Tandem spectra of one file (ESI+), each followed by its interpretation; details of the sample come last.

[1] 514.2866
[229.1545, 1000] C11H21N2O3+
[70.0652, 270] C4H8N+
[230.1579, 106]
[72.0808, 86] C4H10N+
[159.0763, 77] C6H11N2O3+
[245.1131, 65] C10H17N2O5+
[514.2858, 46] precursor
[187.0706, 41] C7H11N2O4+
[286.1393, 40] C12H20N3O5+
[86.0966, 34]
[183.1498, 30]
[120.0809, 27]
[328.2241, 23]
ID: Ion C23H40N5O8+, likely [M+H]+ of C23H39N5O8; structure open. RT = 265 s

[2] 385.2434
[215.1387, 1000] C10H19N2O3+
[70.0649, 826] C4H8N+
[385.2438, 781] precursor
[286.1755, 269] C13H24N3O4+
[127.0865, 233] C6H11N2O+
[183.1486, 204] C10H19N2O+
[86.0963, 193] C5H12N+
[272.1601, 188] C12H22N3O4+
[197.1284, 142] C10H17N2O2+
[155.0816, 136] C7H11N2O2+
[216.1419, 113]
[169.1333, 106] C9H17N2O+
[189.1233, 81] C8H17N2O3+
[72.0809, 73] C4H10N+
[110.0707, 60] C5H8N3+
[211.1431, 56] C11H19N2O2+
[287.1779, 49]
[310.2117, 42] C16H28N3O3+
[71.0690, 38]
[268.1663, 35]
[84.0450, 28]
[171.1130, 25]
[273.1623, 25]
ID: Ion C18H33N4O5+, likely [M+H]+ of C18H32N4O5; structure open. RT = 140 s

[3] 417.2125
[127.0866, 1000] C6H11N2O+
[155.0815, 659] C7H11N2O2+
[302.1500, 623] C16H20N3O3+
[70.0653, 517] C4H8N+
[417.2137, 296] precursor
[120.0808, 249] C8H10N+
[116.0707, 184] C5H10NO2+
[263.1392, 113] C14H19N2O3+
[274.1550, 106] C15H20N3O2+
[303.1532, 103]
[217.1362, 95]
[245.1316, 73] C19H17+
[128.0897, 69]
[172.1150, 61]
[86.0966, 57] C5H12N+
[156.0842, 51]
[230.1137, 33]
[229.1544, 32]
[104.0529, 30]
[129.1015, 24]
[264.1434, 22]
ID: Ion C21H29N4O5+, likely [M+H]+ of C21H28N4O5; structure open. RT = 266 s.
Ranked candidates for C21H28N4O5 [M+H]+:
21% NCC(=O)N1CCCC1C(=O)NC(Cc1ccccc1)C(=O)N1CCCC1C(=O)O (in silico)
79% something else

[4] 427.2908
[215.1387, 1000] C10H19N2O3+
[70.0651, 274] C4H8N+
[86.0966, 123] C5H12N+
[216.1418, 111]
[72.0808, 70] C4H10N+
[185.1643, 53] C10H21N2O+
[213.1597, 40]
[229.1547, 36]
[427.2906, 33] precursor
[195.1128, 33]
ID: Ion C21H39N4O5+, likely [M+H]+ of C21H38N4O5; structure open. RT = 260 s.
Ranked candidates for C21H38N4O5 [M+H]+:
15% CC(C)CC(NC(=O)C(N)C(C)C)C(=O)N1CCCC1C(=O)NC(C(=O)O)C(C)C
7% CCC(C)C(NC(=O)C(N)C(C)C)C(=O)N1CCCC1C(=O)NC(C(=O)O)C(C)C (in silico)
78% something else

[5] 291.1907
[291.1910, 1000] precursor
[131.0814, 811] C5H11N2O2+
[116.0706, 671] C5H10NO2+
[86.0601, 532] C4H8NO+
[70.0652, 451] C4H8N+
[114.0549, 446] C5H8NO2+
[273.1806, 292] C13H25N2O4+
[149.0919, 267] C5H13N2O3+
[110.0713, 128]
[97.1011, 112] C7H13+
[85.0763, 95] C4H9N2+
[83.0857, 86] C6H11+
[255.1703, 81] C13H23N2O3+
[132.0654, 78] C5H10NO3+
[125.0962, 64] C8H13O+
[132.0841, 53]
[68.0499, 52] C4H6N+
[117.0741, 49]
[274.1838, 44]
[111.0738, 35]
[227.1747, 32]
[107.0858, 31]
[96.0447, 31]
[87.0636, 29]
[71.0686, 29]
[245.1856, 27]
[81.0698, 26]
[113.0708, 25]
[158.1179, 24]
[251.1502, 24]
[115.0577, 23]
[79.0546, 21]
[252.1527, 20]
[223.1565, 19]
[86.0965, 19]
[103.0862, 17]
ID: Ion C13H27N2O5+, likely [M+H]+ of C13H26N2O5; structure open. Likely class: Carboxylic acids and derivatives. RT = 253 s.
Ranked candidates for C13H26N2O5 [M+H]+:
16% CCCCCC(O)CC(=O)N(O)CCCC(N)C(=O)O (in silico)
84% something else

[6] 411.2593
[215.1385, 1000] C10H19N2O3+
[153.1020, 868] C8H13N2O+
[411.2594, 575] precursor
[70.0652, 544] C4H8N+
[169.1330, 392] C9H17N2O+
[298.1756, 280] C14H24N3O4+
[197.1284, 265] C10H17N2O2+
[112.1120, 173] C7H14N+
[181.0970, 162] C9H13N2O2+
[98.0962, 159] C6H12N+
[216.1416, 116]
[141.1384, 107] C8H17N2+
[139.1227, 81] C8H15N2+
[154.1051, 79]
[195.1126, 78] C10H15N2O2+
[86.0963, 57] C5H12N+
[113.0709, 54] C5H9N2O+
[294.1796, 46]
[299.1782, 41]
[170.1358, 40]
[167.1185, 40]
[72.0808, 37]
[71.0683, 36]
[365.2546, 33]
[110.0707, 32]
[83.0601, 28]
[198.1303, 23]
ID: Ion C20H35N4O5+, likely [M+H]+ of C20H34N4O5; structure open. RT = 240 s

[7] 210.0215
[164.0162, 1000] C8H6NOS+
[210.0217, 655] precursor
[192.0110, 268] C9H6NO2S+
[136.0216, 233] C7H6NS+
[70.0650, 150]
[86.0963, 120]
[154.0735, 103]
[165.0194, 92]
[98.0605, 76]
[109.0109, 67] C6H5S+
[183.1492, 64]
[138.1270, 50]
[166.0112, 44]
[114.0916, 34]
ID: Ion C9H8NO3S+, likely [M+H]+ of C9H7NO3S; structure open. RT = 204 s.
Ranked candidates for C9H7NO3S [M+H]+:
17% 2-(2-oxo-1,3-benzothiazol-3-yl)acetic acid, O=C(O)Cn1c(=O)sc2ccccc21
9% 2-(2-thiophen-2-yl-1,3-oxazol-4-yl)acetic acid, O=C(O)Cc1coc(-c2cccs2)n1
74% something else

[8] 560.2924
[217.1178, 1000] C9H17N2O4+
[203.1019, 299] C8H15N2O4+
[231.0972, 188] C9H15N2O5+
[70.0651, 179] C4H8N+
[560.2913, 160] precursor
[86.0961, 99] C5H12N+
[218.1213, 85]
[344.1816, 69] C15H26N3O6+
[229.1543, 50] C11H21N2O3+
[330.2020, 46] C15H28N3O5+
[185.0913, 33]
[140.0700, 33]
[360.1917, 25]
[168.0650, 23]
[204.1051, 23]
ID: Ion C24H42N5O10+, likely [M+H]+ of C24H41N5O10; structure open. Likely class: Polypeptides. RT = 202 s.
Ranked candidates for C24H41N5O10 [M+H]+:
12% CCC(C)C(NC(=O)C(CCC(=O)O)NC(=O)C(N)C(C)O)C(=O)N1CCCC1C(=O)NC(C(=O)O)C(C)O (in silico)
7% CC(C)CC(NC(=O)C(CCC(=O)O)NC(=O)C(N)C(C)O)C(=O)N1CCCC1C(=O)NC(C(=O)O)C(C)O (in silico)
81% something else

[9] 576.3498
[576.3494, 1000] precursor
[110.0712, 841] C5H8N3+
[223.1550, 832]
[183.1490, 790] C10H19N2O+
[70.0651, 525] C4H8N+
[251.1497, 418]
[127.0862, 395] C6H11N2O+
[211.1436, 380] C11H19N2O2+
[175.0900, 282]
[178.1337, 247] C10H16N3+
[116.0709, 235] C5H10NO2+
[326.2065, 206] C16H28N3O4+
[86.0963, 177] C5H12N+
[229.1548, 139] C11H21N2O3+
[217.1191, 138]
[330.2014, 131] C15H28N3O5+
[138.0662, 113] C6H8N3O+
[376.1701, 113]
[184.1520, 110]
[203.0847, 103] C16H11+
[120.0807, 102] C8H10N+
[332.1277, 91]
[224.1577, 89]
[447.1550, 86]
[132.1017, 84] C6H14NO2+
[235.1199, 67] C11H15N4O2+
[331.1617, 66] C13H23N4O6+
[314.1717, 65]
[266.1252, 61] C11H16N5O3+
[155.0866, 60]
[206.1288, 58] C11H16N3O+
[226.1188, 56] C10H16N3O3+
[397.2074, 53] C18H29N4O6+
[104.0522, 53]
[111.0735, 51]
[381.1813, 50]
ID: Ion C28H46N7O6+, likely [M+H]+ of C28H45N7O6; structure open. RT = 236 s.
Ranked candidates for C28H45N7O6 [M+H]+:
4% CC(C)CC(NC(=O)C1CCCN1C(=O)C(CC(C)C)NC(=O)C(N)Cc1cnc[nH]1)C(=O)N1CCCC1C(=O)O
3% CC(C)CC(N)C(=O)NC(Cc1cnc[nH]1)C(=O)N1CCCC1C(=O)NC(CC(C)C)C(=O)N1CCCC1C(=O)O (in silico)
3% CCC(C)C(NC(=O)C1CCCN1C(=O)C(NC(=O)C(N)Cc1cnc[nH]1)C(C)CC)C(=O)N1CCCC1C(=O)O (in silico)
3% CCC(C)C(NC(=O)C(N)Cc1cnc[nH]1)C(=O)N1CCCC1C(=O)NC(CC(C)C)C(=O)N1CCCC1C(=O)O (in silico)
87% something else

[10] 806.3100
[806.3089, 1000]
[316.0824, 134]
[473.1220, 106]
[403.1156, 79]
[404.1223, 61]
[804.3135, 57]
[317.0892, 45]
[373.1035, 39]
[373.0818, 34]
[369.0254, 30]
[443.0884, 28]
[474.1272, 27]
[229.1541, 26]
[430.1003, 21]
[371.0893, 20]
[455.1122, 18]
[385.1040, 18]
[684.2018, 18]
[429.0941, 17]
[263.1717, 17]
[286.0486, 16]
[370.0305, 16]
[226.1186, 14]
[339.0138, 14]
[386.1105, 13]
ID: Not annotated. RT = 253 s

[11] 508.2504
[110.0710, 1000] C5H8N3+
[508.2503, 434] precursor
[86.0963, 174] C5H12N+
[227.1135, 142]
[111.0740, 60]
[209.1031, 53] C9H13N4O2+
[156.0766, 32]
[83.0603, 27]
[93.0443, 26]
[138.0659, 25]
[181.1086, 25]
[391.2086, 21]
ID: Composition C22H34N7O7+; not identified further. RT = 150 s

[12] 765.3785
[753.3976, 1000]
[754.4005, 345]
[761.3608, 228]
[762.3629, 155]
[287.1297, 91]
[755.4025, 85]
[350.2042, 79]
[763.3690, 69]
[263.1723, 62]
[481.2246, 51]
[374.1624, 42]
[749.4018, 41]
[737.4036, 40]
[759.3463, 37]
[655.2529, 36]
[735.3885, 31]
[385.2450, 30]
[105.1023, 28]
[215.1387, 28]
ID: No annotation. RT = 212 s

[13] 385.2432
[215.1384, 1000] C10H19N2O3+
[70.0649, 478] C4H8N+
[385.2440, 365] precursor
[127.0863, 297] C6H11N2O+
[272.1598, 200] C12H22N3O4+
[86.0964, 170] C5H12N+
[155.0815, 140] C7H11N2O2+
[216.1411, 134]
[169.1334, 64] C9H17N2O+
[110.0715, 49] C5H8N3+
[286.1765, 48] C13H24N3O4+
[183.1480, 42]
[273.1630, 36]
[84.0443, 32]
ID: Ion C18H33N4O5+, likely [M+H]+ of C18H32N4O5; structure open. Likely class: Polypeptides. RT = 65 s.
Ranked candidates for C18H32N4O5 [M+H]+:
11% CC(C)CC(N)C(=O)NCC(=O)N1CCCC1C(=O)NC(C(=O)O)C(C)C (in silico)
9% CCC(C)C(N)C(=O)NCC(=O)N1CCCC1C(=O)NC(C(=O)O)C(C)C (in silico)
80% something else

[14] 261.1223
[261.1228, 1000] precursor
[107.0489, 851] C7H7O+ hydroxybenzyl
[136.0753, 659] C8H10NO+ tyrosine immonium
[70.0651, 333] C4H8N+ pyrrolinium (proline/pyrrolidine immonium)
[154.0733, 245] C7H10N2O2+•
[98.0600, 224] C5H8NO+
[155.0808, 164] C7H11N2O2+
[113.0707, 126] C5H9N2O+
[91.0542, 109] C7H7+ benzyl/tropylium
[119.0488, 109] C8H7O+
[137.0775, 67]
[120.0803, 62]
[108.0523, 56]
[86.0966, 46]
[96.0445, 45]
[147.0436, 42] C9H7O2+
[233.1282, 37] C13H17N2O2+
[188.1066, 27] C12H14NO+
[84.0807, 25]
[110.0706, 25]
[153.0659, 24] C7H9N2O2+
[116.0698, 24]
[157.1332, 23]
[77.0386, 21]
ID: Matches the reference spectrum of cyclo(tyrosyl-prolyl). Formula C14H16N2O3, ion [M+H]+, structure O=C1C(Cc2ccc(O)cc2)N=C(O)C2CCCN12. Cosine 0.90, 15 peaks. RT = 111 s

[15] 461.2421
[229.1543, 1000] C11H21N2O3+
[70.0652, 324] C4H8N+
[157.0969, 222] C7H13N2O2+
[230.1575, 121]
[205.1003, 90]
[110.0714, 60] C5H8N3+
[101.0710, 57] C4H9N2O+
[233.0949, 41]
[104.0527, 37]
[113.0709, 26]
[461.2433, 24] precursor
ID: Composition C20H37N4O6S+; not identified further. RT = 260 s

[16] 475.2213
[229.1542, 1000] C11H21N2O3+
[70.0652, 307] C4H8N+
[171.0761, 165] C7H11N2O3+
[230.1573, 118]
[219.0796, 83]
[104.0529, 40]
[475.2218, 31] precursor
[153.0657, 29]
[247.0744, 26]
[183.1488, 25]
[159.0589, 21]
ID: Composition C20H35N4O7S+; not identified further. RT = 264 s

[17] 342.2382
[229.1546, 1000] C11H21N2O3+
[70.0651, 681] C4H8N+
[342.2380, 510] precursor
[86.0965, 308] C5H12N+
[211.1434, 176] C11H19N2O2+
[183.1486, 118] C10H19N2O+
[230.1573, 103]
[243.1340, 60]
[72.0808, 51] C4H10N+
[230.1126, 48]
[71.0685, 32]
[213.0862, 30]
[117.0699, 29]
[212.1470, 27]
[98.0600, 27] C5H8NO+
[215.1384, 26]
[110.0710, 24]
[84.0811, 21] C5H10N+
[133.0603, 21]
ID: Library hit: diprotin A; C17H31N3O4; [M+H]+; CCC(C)C(N)C(=O)N1CCCC1C(=O)NC(C(=O)O)C(C)CC. Isomers are not excluded. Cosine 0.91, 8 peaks. RT = 256 s

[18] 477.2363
[229.1543, 1000] C11H21N2O3+
[249.0895, 458]
[70.0649, 294] C4H8N+
[151.0625, 224] C8H9NO2+•
[477.2372, 222] precursor
[157.0971, 175] C7H13N2O2+
[230.1572, 122]
[150.0545, 121] C8H8NO2+
[168.0655, 116] C8H10NO3+
[214.0529, 87] C9H12NO3S+
[74.0596, 86] C3H8NO+
[69.0328, 55] C4H5O+
[250.0937, 45]
[124.0395, 40] C6H6NO2+
[113.0705, 33]
[101.0704, 33]
[110.0709, 31]
[86.0965, 29]
[183.1481, 28]
[217.0983, 28]
[210.1243, 25]
[381.1822, 24]
[185.0910, 20]
ID: Composition C20H37N4O7S+; not identified further. RT = 114 s

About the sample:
Sample origin: Burkholderia cenocepacia
MS platform: impact II
Strain: J2315
Medium: M9 minimal medium
Genotype: wild type
Extract: C18 SPE
Method: positive mode, impact II
Project: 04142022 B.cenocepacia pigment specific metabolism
